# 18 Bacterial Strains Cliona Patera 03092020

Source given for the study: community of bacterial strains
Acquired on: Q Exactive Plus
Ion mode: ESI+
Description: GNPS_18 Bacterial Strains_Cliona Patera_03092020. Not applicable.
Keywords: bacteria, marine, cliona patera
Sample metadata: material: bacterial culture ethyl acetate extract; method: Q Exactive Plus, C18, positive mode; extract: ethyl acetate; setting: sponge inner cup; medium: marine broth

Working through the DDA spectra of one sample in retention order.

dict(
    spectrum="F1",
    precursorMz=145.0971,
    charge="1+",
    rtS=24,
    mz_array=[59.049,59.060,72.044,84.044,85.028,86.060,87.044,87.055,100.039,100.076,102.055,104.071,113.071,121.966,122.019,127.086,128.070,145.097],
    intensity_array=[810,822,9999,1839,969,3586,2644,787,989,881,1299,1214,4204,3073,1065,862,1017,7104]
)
The ion is C6H13N2O2+.
Fragment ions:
59.049 C3H7O+ loss of C3H6N2O
59.060 C2H7N2+ loss of C4H6O2
72.044 C3H6NO+ loss of C3H7NO
84.044 C4H6NO+ loss of C2H7NO
85.028 C4H5O2+ loss of C2H8N2
86.060 C4H8NO+ loss of C2H5NO
87.044 C4H7O2+ loss of C2H6N2
87.055 C3H7N2O+ loss of C3H6O
100.039 C4H6NO2+ loss of C2H7N
100.076 C5H10NO+ loss of CH3NO
102.055 C4H8NO2+ loss of C2H5N
104.071 C4H10NO2+ loss of C2H3N
113.071 C5H9N2O+ loss of CH4O
127.086 C6H11N2O+ loss of H2O
128.070 C6H10NO2+ loss of NH3
145.097 C6H13N2O2+ precursor

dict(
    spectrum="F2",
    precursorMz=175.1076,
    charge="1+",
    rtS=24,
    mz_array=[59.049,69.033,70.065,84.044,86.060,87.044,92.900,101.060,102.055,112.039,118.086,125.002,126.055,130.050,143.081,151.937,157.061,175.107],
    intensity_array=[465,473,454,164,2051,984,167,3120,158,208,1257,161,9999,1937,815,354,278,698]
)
The ion is C7H15N2O3+.
Fragment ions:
59.049 C3H7O+ loss of C4H8N2O2
69.033 C4H5O+ loss of C3H10N2O2
70.065 C4H8N+ loss of C3H7NO3
86.060 C4H8NO+ loss of C3H7NO2
87.044 C4H7O2+ loss of C3H8N2O
101.060 C5H9O2+ loss of C2H6N2O
118.086 C5H12NO2+ loss of C2H3NO
126.055 C6H8NO2+ loss of CH7NO
130.050 C5H8NO3+ loss of C2H7N
143.081 C6H11N2O2+ loss of CH4O
175.107 C7H15N2O3+ precursor

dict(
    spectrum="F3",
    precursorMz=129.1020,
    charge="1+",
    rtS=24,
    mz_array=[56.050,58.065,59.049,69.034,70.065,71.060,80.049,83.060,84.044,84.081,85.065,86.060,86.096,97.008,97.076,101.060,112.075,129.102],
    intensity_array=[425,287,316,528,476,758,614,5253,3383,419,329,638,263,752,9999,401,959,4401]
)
The ion is C6H13N2O+.
Fragment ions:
56.050 C3H6N+ loss of C3H7NO
69.034 C4H5O+ loss of C2H8N2
70.065 C4H8N+ loss of C2H5NO
71.060 C3H7N2+ loss of C3H6O
80.049 C5H6N+ loss of CH7NO
83.060 C4H7N2+ loss of C2H6O
84.044 C4H6NO+ loss of C2H7N
84.081 C5H10N+ loss of CH3NO
86.060 C4H8NO+ loss of C2H5N
97.076 C5H9N2+ loss of CH4O
112.075 C6H10NO+ loss of NH3
129.102 C6H13N2O+ precursor

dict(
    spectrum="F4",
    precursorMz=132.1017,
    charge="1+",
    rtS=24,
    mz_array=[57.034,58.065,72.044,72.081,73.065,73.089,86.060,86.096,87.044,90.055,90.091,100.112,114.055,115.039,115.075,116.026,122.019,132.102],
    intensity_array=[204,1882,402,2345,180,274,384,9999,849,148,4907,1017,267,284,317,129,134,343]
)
Best ion formula, uncertain: C6H14NO2+. This ion alone may not settle the call.
Fragment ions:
58.065 C3H8N+ loss of C3H6O2
72.044 C3H6NO+ loss of C3H8O
72.081 C4H10N+ loss of C2H4O2
86.096 C5H12N+ loss of CH2O2
87.044 C4H7O2+ loss of C2H7N
90.091 C4H12NO+ loss of C2H2O
132.102 C6H14NO2+ precursor

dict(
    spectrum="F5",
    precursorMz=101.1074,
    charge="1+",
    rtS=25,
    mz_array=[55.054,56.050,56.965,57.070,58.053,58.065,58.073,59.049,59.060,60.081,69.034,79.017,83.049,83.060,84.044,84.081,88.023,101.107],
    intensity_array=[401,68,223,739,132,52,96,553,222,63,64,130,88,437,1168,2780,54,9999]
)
Ion C5H13N2+, likely [M+H]+ of C5H12N2; structure open.
Fragment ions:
55.054 C4H7+ loss of CH6N2
57.070 C4H9+ loss of CH4N2
59.060 C2H7N2+ loss of C3H6
84.081 C5H10N+ loss of NH3
101.107 C5H13N2+ precursor
Possible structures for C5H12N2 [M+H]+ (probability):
3-methylbutanimidamide, CC(C)CC(=N)N 6%
pentanimidamide, CCCCC(=N)N 6%
something else 88%
